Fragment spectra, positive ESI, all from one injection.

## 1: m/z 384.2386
79.0545 77 C6H7+
81.0701 70 C6H9+
91.0543 96 C7H7+
93.0700 100 C7H9+
101.0598 61 C5H9O2+
105.0701 73 C8H9+
107.0857 55 C8H11+
111.0442 69 C6H7O2+
113.0598 78 C6H9O2+
117.0700 93 C9H9+
119.0857 79 C9H11+
129.0549 60 C6H9O3+
131.0857 77 C10H11+
135.1169 52 C10H15+
145.1014 58 C11H13+
159.1171 55 C12H15+
173.1327 67 C13H17+
201.1274 52 C14H17O+
Which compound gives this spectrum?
Likely formula C20H30O6 ([M+NH4]+, ion C20H34NO6+). Confidence 0.95. Elutes at 8.6 min.

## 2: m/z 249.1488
83.0494 17 C5H7O+
91.0543 6 C7H7+
93.0701 8 C7H9+
95.0857 33 C7H11+
105.0700 11 C8H9+
111.0442 100 C6H7O2+
133.1014 32 C10H13+
139.0755 22 C8H11O2+
155.0706 6 C8H11O3+ (loss of C7H10)
167.0708 7 C9H11O3+ (loss of C6H10)
171.1170 8 C13H15+ (loss of C2H6O3)
185.1328 10 C14H17+ (loss of CH2O2 + H2O)
189.1276 11 C13H17O+ (loss of C2H4O2)
203.1432 7 C14H19O+ (loss of CH2O2)
217.0862 6
221.1540 31 C14H21O2+ (loss of CO)
231.1384 14 C15H19O2+ (loss of H2O)
249.1493 17 precursor
Identity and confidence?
The ion is C15H21O3+. Confidence 1.00. Elutes at 8.6 min.

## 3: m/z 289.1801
85.0286 18 C4H5O2+
107.0859 9 C8H11+
109.0650 11 C7H9O+
121.1014 9 C9H13+
125.0598 9 C7H9O2+
133.1014 9 C10H13+
135.0806 9 C9H11O+
145.1015 8 C11H13+
149.0962 15 C10H13O+
151.0756 100 C9H11O2+
173.0962 8 C12H13O+
189.1277 10 C13H17O+
229.1232 8 C15H17O2+ (loss of C3H8O)
229.1598 9 C16H21O+ (loss of C2H4O2)
231.1384 9 C15H19O2+ (loss of C3H6O)
243.1746 8 C17H23O+ (loss of CH2O2)
271.1695 30 C18H23O2+ (loss of H2O)
289.1798 75 precursor
Best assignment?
The ion is C18H25O3+. Confidence 1.00. Elutes at 8.6 min.

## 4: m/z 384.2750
79.0546 71 C6H7+
81.0701 49 C6H9+
91.0544 100 C7H7+
93.0700 89 C7H9+
105.0700 52 C8H9+
113.0599 52 C6H9O2+
117.0701 86 C9H9+
119.0857 65 C9H11+
121.1014 51 C9H13+
129.0700 54 C10H9+
131.0857 71 C10H11+
133.1013 70 C10H13+
143.0858 50 C11H11+
157.1015 46 C12H13+
159.1170 46 C12H15+
161.0963 61 C11H13O+
183.1170 51 C14H15+
201.1277 49 C14H17O+
Annotation?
The ion is C21H38NO5+. Confidence 0.99. Elutes at 8.7 min.

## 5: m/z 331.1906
95.0856 11 C7H11+
105.0700 9 C8H9+
107.0855 12 C8H11+
109.0652 10 C7H9O+
119.0857 10 C9H11+
123.0441 34 C7H7O2+
133.1011 12 C10H13+
151.0752 16 C9H11O2+
157.1016 9 C12H13+
159.1172 12 C12H15+
169.1011 9 C13H13+
175.0755 14 C11H11O2+
187.1116 9 C13H15O+
229.1222 14 C15H17O2+
257.1176 10 C16H17O3+ (loss of C4H10O)
271.1693 10 C18H23O2+ (loss of C2H4O2)
313.1796 20 C20H25O3+ (loss of H2O)
331.1901 100 precursor
What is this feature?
The ion is C20H27O4+. Confidence 1.00. Elutes at 8.7 min.

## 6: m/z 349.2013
81.0702 26 C6H9+
91.0544 50 C7H7+
95.0856 38 C7H11+
97.0648 35 C6H9O+
105.0701 35 C8H9+
111.0443 31 C6H7O2+
113.0963 55 C7H13O+
117.0699 29 C9H9+
119.0857 42 C9H11+
133.1014 26 C10H13+
155.1069 100 C9H15O2+
159.1171 31 C12H15+
161.1329 30 C12H17+
173.1326 27 C13H17+
189.1277 46 C13H17O+
313.1798 32 C20H25O3+ (loss of 2 H2O)
331.1914 60 C20H27O4+ (loss of H2O)
349.2011 77 precursor
Identity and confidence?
The ion is C20H29O5+. Confidence 1.00. Elutes at 8.7 min.

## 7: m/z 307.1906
81.0700 26 C6H9+
99.0441 27 C5H7O2+
107.0856 44 C8H11+
109.0648 36 C7H9O+
119.0854 33 C9H11+
121.1013 33 C9H13+
133.1012 27 C10H13+
145.1014 33 C11H13+
159.1172 39 C12H15+
163.0755 53 C10H11O2+
185.1328 27 C14H17+
187.1123 34 C13H15O+
205.1223 32 C13H17O2+
247.1340 32 C15H19O3+ (loss of C3H8O)
247.1693 28 C16H23O2+ (loss of C2H4O2)
271.1696 33 C18H23O2+ (loss of 2 H2O)
289.1799 87 C18H25O3+ (loss of H2O)
307.1899 100 precursor
Annotation?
The ion is C18H27O4+. Confidence 1.00. Elutes at 8.7 min.

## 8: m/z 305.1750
125.0598 4 C7H9O2+
137.0599 4 C8H9O2+
147.0805 4 C10H11O+
151.0755 16 C9H11O2+
157.1015 4 C12H13+
159.1171 8 C12H15+
161.0963 9 C11H13O+
171.1170 4 C13H15+
189.0913 9 C12H13O2+
189.1273 4 C13H17O+
199.1485 7 C15H19+
203.1068 7 C13H15O2+
227.1435 10 C16H19O+ (loss of C2H6O3)
231.1019 12 C14H15O3+ (loss of C4H10O)
245.1539 14 C16H21O2+ (loss of C2H4O2)
249.1124 11 C14H17O4+ (loss of C4H8)
287.1645 15 C18H23O3+ (loss of H2O)
305.1751 100 precursor
Best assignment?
The ion is C18H25O4+. Confidence 1.00. Elutes at 8.8 min.

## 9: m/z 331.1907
81.0702 20 C6H9+
105.0701 11 C8H9+
107.0856 21 C8H11+
109.0651 17 C7H9O+
123.0442 53 C7H7O2+
149.0602 14 C9H9O2+
151.0758 27 C9H11O2+
157.1014 11 C12H13+
169.1014 10 C13H13+
171.1174 12 C13H15+
211.1118 11 C15H15O+
229.1218 21 C15H17O2+
230.2485 20
257.1165 11
295.1688 11 C20H23O2+ (loss of 2 H2O)
313.1792 28 C20H25O3+ (loss of H2O)
316.0691 15
331.1901 100 precursor
Identity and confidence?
The ion is C20H27O4+. Confidence 1.00. Elutes at 8.8 min.

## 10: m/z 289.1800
81.0703 12 C6H9+
95.0856 12 C7H11+
107.0854 13 C8H11+
109.0650 12 C7H9O+
133.1017 14 C10H13+
145.1013 14 C11H13+
151.0755 50 C9H11O2+
171.1174 14 C13H15+
173.0963 15 C12H13O+
189.1275 16 C13H17O+
213.1278 12 C15H17O+ (loss of C3H8O2)
229.1227 26 C15H17O2+ (loss of C3H8O)
229.1589 15 C16H21O+ (loss of C2H4O2)
231.1381 22 C15H19O2+ (loss of C3H6O)
243.1751 16 C17H23O+ (loss of CH2O2)
271.1336 15
271.1697 28 C18H23O2+ (loss of H2O)
289.1801 100 precursor
Annotation?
The ion is C18H25O3+. Confidence 1.00. Elutes at 8.8 min.

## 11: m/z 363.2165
93.0700 20 C7H9+
95.0857 20 C7H11+
107.0856 18 C8H11+
109.1012 20 C8H13+
119.0857 23 C9H11+
135.0799 23 C9H11O+
149.0233 39 C8H5O3+
175.1120 21 C12H15O+
177.0549 25 C10H9O3+
201.1274 21 C14H17O+
203.1067 35 C13H15O2+
219.1377 51 C14H19O2+
243.1385 19 C16H19O2+
261.1489 100 C16H21O3+
303.1597 87 C18H23O4+ (loss of C3H8O)
327.1573 43
345.2071 23 C21H29O4+ (loss of H2O)
363.2163 81 precursor
Annotation?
Likely formula C21H30O5 ([M+H]+, ion C21H31O5+). Confidence 0.83. Elutes at 8.8 min.
Chance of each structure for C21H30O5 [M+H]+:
  Isohumulone, CC(C)=CCC(=O)C1(O)C(O)=C(C(=O)CC(C)C)C(=O)C1CC=C(C)C 7%
  COC(=O)C1CCCC2Cc3occ(C)c3C(OC(=O)CC(C)C)C21C (in silico) 7%
  17,21-dihydroxy-5beta-pregnane-3,11,20-trione, CC12CCC(=O)CC1CCC1C2C(=O)CC2(C)C1CCC2(O)C(=O)CO 5%
  CCC(C)C(=O)C1=C(O)C(O)(C(=O)CC=C(C)C)C(CC=C(C)C)C1=O 4%
  something else 77%

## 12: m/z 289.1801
109.0650 7 C7H9O+
121.1013 10 C9H13+
145.1012 4 C11H13+
147.0806 5 C10H11O+
149.0600 73 C9H9O2+
149.0962 11 C10H13O+
151.0755 11 C9H11O2+
173.0965 6 C12H13O+
177.0913 9 C11H13O2+
187.1121 4 C13H15O+
189.1275 11 C13H17O+
191.1069 24 C12H15O2+ (loss of C6H10O)
192.1144 6
207.1383 6 C13H19O2+ (loss of C5H6O)
213.1275 5 C15H17O+ (loss of C3H8O2)
229.1590 8 C16H21O+ (loss of C2H4O2)
271.1694 52 C18H23O2+ (loss of H2O)
289.1801 100 precursor
What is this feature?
The ion is C18H25O3+. Confidence 1.00. Elutes at 8.9 min.

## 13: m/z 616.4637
86.0967 3
97.0649 3
99.0806 5 C6H11O+
101.0961 4
104.1073 3
115.0755 14 C6H11O2+
117.0912 100 C6H13O2+
175.1330 46 C9H19O3+
184.0738 12 C9H12O4+•
233.1747 16 C12H25O4+
251.1860 3
291.2172 4 C15H31O5+
Annotation?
[M+NH4]+ of C30H62O11: PPG (10), CC(O)COC(C)COC(C)COC(C)COC(C)COC(C)COC(C)COC(C)COC(C)COC(C)CO, or an isomer much like it. Class: Organooxygen compounds. Confidence 0.93. Elutes at 8.9 min.
Chance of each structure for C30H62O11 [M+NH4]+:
  PPG (10), CC(O)COC(C)COC(C)COC(C)COC(C)COC(C)COC(C)COC(C)COC(C)COC(C)CO 47%
  CC(O)COC(C)COC(C)COC(C)COC(C)COCC(C)OCC(C)OCC(C)OCC(C)OCC(C)O 10%
  something else 43%

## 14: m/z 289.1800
79.0545 7 C6H7+
91.0543 6 C7H7+
93.0700 6 C7H9+
107.0492 8 C7H7O+
107.0856 9 C8H11+
109.0650 7 C7H9O+
119.0857 10 C9H11+
121.1013 6 C9H13+
135.0805 11 C9H11O+
147.0807 6 C10H11O+
149.0599 9 C9H9O2+
149.0962 6 C10H13O+
151.0755 7 C9H11O2+
159.0807 35 C11H11O+
233.1540 11 C15H21O2+ (loss of C3H4O)
253.1590 6 C18H21O+ (loss of 2 H2O)
271.1695 28 C18H23O2+ (loss of H2O)
289.1801 100 precursor
Identity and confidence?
The ion is C18H25O3+. Possibly formed in the source. Confidence 0.99. Elutes at 9.0 min.

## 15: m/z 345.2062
81.0701 20 C6H9+
93.0701 16 C7H9+
95.0856 24 C7H11+
97.0650 21 C6H9O+
105.0700 23 C8H9+
109.0651 20 C7H9O+
109.1014 19 C8H13+
113.0965 27 C7H13O+
119.0856 21 C9H11+
121.1012 16 C9H13+
133.1014 18 C10H13+
135.0807 20 C9H11O+
137.0965 17 C9H13O+
155.1068 60 C9H15O2+
165.0914 73 C10H13O2+
210.1861 18
327.1967 27 C21H27O3+ (loss of H2O)
345.2066 100 precursor
Identity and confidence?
The ion is C21H29O4+. Confidence 1.00. Elutes at 9.1 min.

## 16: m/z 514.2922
86.0966 12 C5H12N+
104.1071 2
125.0000 5 C2H6O4P+
171.1382 18 C10H19O2+
184.0736 100 C5H15NO4P+
Which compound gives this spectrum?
[M+H]+ of LPC 18:5, C26H44NO7P (rule-based lipid annotation). Elutes at 9.1 min.

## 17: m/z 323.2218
81.0701 22 C6H9+
91.0544 36 C7H7+
93.0700 24 C7H9+
95.0856 19 C7H11+
105.0700 32 C8H9+
107.0857 20 C8H11+
119.0857 36 C9H11+
121.1013 48 C9H13+
131.0857 33 C10H11+
133.1013 100 C10H13+
135.1169 31 C10H15+
145.1013 27 C11H13+
147.1170 68 C11H15+
171.1171 31 C13H15+
203.1797 24 C15H23+
213.1640 79 C16H21+
231.1747 89 C16H23O+ (loss of C3H8O3)
323.2221 53 precursor
What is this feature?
The ion is C19H31O4+. Confidence 1.00. Elutes at 9.1 min.

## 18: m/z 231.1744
81.0338 100 C5H5O+
91.0544 6 C7H7+
105.0701 11 C8H9+
107.0857 6 C8H11+
119.0858 7 C9H11+
131.0857 10 C10H11+
133.1014 13 C10H13+ (loss of C6H10O)
143.0857 6 C11H11+ (loss of C5H12O)
145.1016 8 C11H13+ (loss of C5H10O)
147.1171 12 C11H15+ (loss of C5H8O)
149.0963 11 C10H13O+ (loss of C6H10)
157.1014 7 C12H13+ (loss of C4H10O)
171.1169 11 C13H15+ (loss of C3H8O)
175.0757 6
185.1326 7 C14H17+ (loss of C2H6O)
213.1290 8
213.1641 20 C16H21+ (loss of H2O)
231.1746 48 precursor
Which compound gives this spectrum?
The ion is C16H23O+. Confidence 1.00. Possibly an in-source product of scan 17. Elutes at 9.1 min.

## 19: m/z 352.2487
91.0543 26 C7H7+
93.0700 14 C7H9+
97.0649 17 C6H9O+
105.0700 21 C8H9+
117.0700 21 C9H9+
119.0856 40 C9H11+
129.0699 15 C10H9+
131.0856 23 C10H11+
143.0857 21 C11H11+
145.1013 53 C11H13+
157.1014 18 C12H13+
159.1170 23 C12H15+
169.1013 48 C13H13+
183.1170 23 C14H15+
185.1326 22 C14H17+
187.1119 52 C13H15O+
205.1225 100 C13H17O2+
299.2008 27 C20H27O2+ (loss of 2 H2O + NH3)
Identity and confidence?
Likely formula C20H30O4 ([M+NH4]+, ion C20H34NO4+). Confidence 0.99. Elutes at 9.2 min.

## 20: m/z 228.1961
79.0543 7 C6H7+
81.0699 39 C6H9+
83.0855 26 C6H11+
93.0699 13 C7H9+
95.0854 100 C7H11+
97.0647 8 C6H9O+
97.1010 26 C7H13+
105.0698 8 C8H9+
107.0854 8 C8H11+
109.1011 62 C8H13+
111.0803 9 C7H11O+
119.0854 19 C9H11+
133.1010 20 C10H13+ (loss of C3H13NO2)
147.1166 11 C11H15+ (loss of C2H11NO2)
151.1479 8 C11H19+ (loss of C2H7NO2)
175.1479 53 C13H19+ (loss of 2 H2O + NH3)
193.1584 21 C13H21O+ (loss of H2O + NH3)
228.1956 8 precursor
What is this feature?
The ion is C13H26NO2+. Class: Fatty Acyls. Confidence 1.00. Elutes at 9.2 min.

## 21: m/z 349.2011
107.0857 7 C8H11+
109.0649 7 C7H9O+
121.1013 14 C9H13+
135.0808 6 C9H11O+
145.1013 11 C11H13+
163.1120 69 C11H15O+
171.1172 7 C13H15+
189.1275 7 C13H17O+
211.1486 6 C16H19+
213.1278 9 C15H17O+
215.1072 13 C14H15O2+
223.1329 6 C13H19O3+
227.1435 9 C16H19O+
229.1589 11 C16H21O+
271.1696 33 C18H23O2+ (loss of C2H6O3)
289.1803 6 C18H25O3+ (loss of C2H4O2)
331.1909 100 C20H27O4+ (loss of H2O)
349.2006 8 precursor
Identity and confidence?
The ion is C20H29O5+. Confidence 1.00. Elutes at 9.3 min.

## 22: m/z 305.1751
119.0858 4 C9H11+
133.1012 3 C10H13+
135.0805 4 C9H11O+
147.0807 4 C10H11O+
151.0756 17 C9H11O2+
157.1014 4 C12H13+
159.1171 9 C12H15+
161.0964 8 C11H13O+
189.0912 10 C12H13O2+
189.1275 4 C13H17O+
199.1482 6 C15H19+
203.1068 8 C13H15O2+
227.1433 11 C16H19O+ (loss of C2H6O3)
231.1019 13 C14H15O3+ (loss of C4H10O)
245.1539 18 C16H21O2+ (loss of C2H4O2)
249.1124 13 C14H17O4+ (loss of C4H8)
287.1649 10 C18H23O3+ (loss of H2O)
305.1751 100 precursor
Identity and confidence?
The ion is C18H25O4+. Confidence 0.99. Elutes at 9.3 min.

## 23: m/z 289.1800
85.0286 9 C4H5O2+
109.0648 9 C7H9O+
109.1013 12 C8H13+
119.0857 7 C9H11+
137.0962 13 C9H13O+
145.1014 7 C11H13+
147.0807 6 C10H11O+
147.1170 7 C11H15+
151.0755 100 C9H11O2+
171.1170 7 C13H15+
173.0963 20 C12H13O+
175.0756 66 C11H11O2+
187.1118 8 C13H15O+
189.1278 6 C13H17O+
231.1383 52 C15H19O2+ (loss of C3H6O)
233.1174 27 C14H17O3+ (loss of C4H8)
271.1690 12 C18H23O2+ (loss of H2O)
289.1799 72 precursor
Identity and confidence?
The ion is C18H25O3+. Possibly formed in the source. Confidence 1.00. Elutes at 9.4 min.

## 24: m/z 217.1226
79.0545 6 C6H7+
91.0543 5 C7H7+
97.0286 41 C5H5O2+
105.0701 8 C8H9+
107.0856 4 C8H11+
117.0699 3 C9H9+
119.0857 3 C9H11+ (loss of C5H6O2)
123.0442 14 C7H7O2+ (loss of C7H10)
129.0699 4 C10H9+ (loss of C4H8O2)
133.1013 17 C10H13+ (loss of C4H4O2)
147.0442 4 C9H7O2+ (loss of C5H10)
171.1171 3 C13H15+ (loss of CH2O2)
173.0600 6 C11H9O2+ (loss of C3H8)
174.0678 12 C11H10O2+•
175.0755 8 C11H11O2+ (loss of C3H6)
187.0756 7 C12H11O2+ (loss of C2H6)
188.0833 6 C12H12O2+•
217.1227 100 precursor
Identity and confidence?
The ion is C14H17O2+. Confidence 1.00. Elutes at 9.5 min.

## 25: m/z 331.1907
79.0544 14 C6H7+
81.0702 19 C6H9+
91.0543 14 C7H7+
93.0700 21 C7H9+
95.0857 16 C7H11+
105.0701 20 C8H9+
107.0857 16 C8H11+
119.0858 18 C9H11+
121.1012 16 C9H13+
133.1015 13 C10H13+
145.1012 14 C11H13+
151.0758 26 C9H11O2+
157.1014 13 C12H13+
219.1141 22
271.1694 39 C18H23O2+ (loss of C2H4O2)
285.1849 13 C19H25O2+ (loss of CH2O2)
313.1799 33 C20H25O3+ (loss of H2O)
331.1900 100 precursor
Annotation?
The ion is C20H27O4+. Confidence 1.00. Elutes at 9.5 min.

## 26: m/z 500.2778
79.0545 38 C6H7+
81.0701 31 C6H9+
91.0543 46 C7H7+
93.0700 42 C7H9+
95.0856 31 C7H11+
105.0700 27 C8H9+
107.0856 23 C8H11+
117.0700 25 C9H9+
119.0856 29 C9H11+
121.1013 15 C9H13+
129.0548 20 C6H9O3+
129.0697 11 C10H9+
131.0856 34 C10H11+
133.1013 18 C10H13+
145.1013 19 C11H13+
159.1170 15 C12H15+
201.1639 12 C15H21+
359.2586 100 C23H35O3+
Identity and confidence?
LPE 20:5, C25H42NO7P, [M+H]+; lysophosphatidylethanolamine by its class-specific fragments. Elutes at 9.5 min.

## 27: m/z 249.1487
85.0650 100 C5H9O+
107.0493 7 C7H7O+
113.0235 3
121.1013 8 C9H13+
133.1013 3
135.0806 25 C9H11O+
147.0808 4
149.0600 23 C9H9O2+
171.1170 3
175.0760 3
175.1120 18 C12H15O+ (loss of C3H6O2)
179.0705 15 C10H11O3+ (loss of C5H10)
185.1326 3
189.1275 11 C13H17O+ (loss of C2H4O2)
203.1431 5 C14H19O+ (loss of CH2O2)
213.1277 3
231.1383 45 C15H19O2+ (loss of H2O)
249.1488 63 precursor
Annotation?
The ion is C15H21O3+. Confidence 1.00. Elutes at 9.7 min.

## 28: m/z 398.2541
79.0545 40 C6H7+
81.0701 34 C6H9+
85.0286 100 C4H5O2+
91.0544 51 C7H7+
93.0700 52 C7H9+
99.0441 47 C5H7O2+
105.0701 39 C8H9+
111.0442 55 C6H7O2+
117.0700 42 C9H9+
119.0856 38 C9H11+
129.0548 59 C6H9O3+
131.0705 29 C6H11O3+
131.0856 37 C10H11+
133.1013 32 C10H13+
135.1169 36 C10H15+
161.1327 29 C12H17+
185.0809 28 C9H13O4+
189.1275 59 C13H17O+
Identity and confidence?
The ion is C21H36NO6+. Confidence 1.00. Elutes at 9.7 min.

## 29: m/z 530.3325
81.0701 34 C6H9+
91.0543 31 C7H7+
95.0856 35 C7H11+
105.0700 43 C8H9+
119.0856 50 C9H11+
121.1013 38 C9H13+
133.1012 50 C10H13+
135.1169 32 C10H15+
145.1013 29 C11H13+
147.1169 50 C11H15+
159.1170 43 C12H15+
161.1326 87 C12H17+
171.1170 38 C13H15+
173.1327 30 C13H17+
175.1483 66 C13H19+
185.1326 30 C14H17+
241.1953 97 C18H25+
259.2059 100 C18H27O+
Which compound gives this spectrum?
Likely formula C27H44O9 ([M+NH4]+, ion C27H48NO9+). Confidence 0.97. Elutes at 9.7 min.

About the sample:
Source given for the study: Ocean Environmental Samples
Acquired on: Q Exactive
Run details: method: Q Exactive
Title: 220420 EcoHABMBARI0421 EnvMetabOrbi
Repository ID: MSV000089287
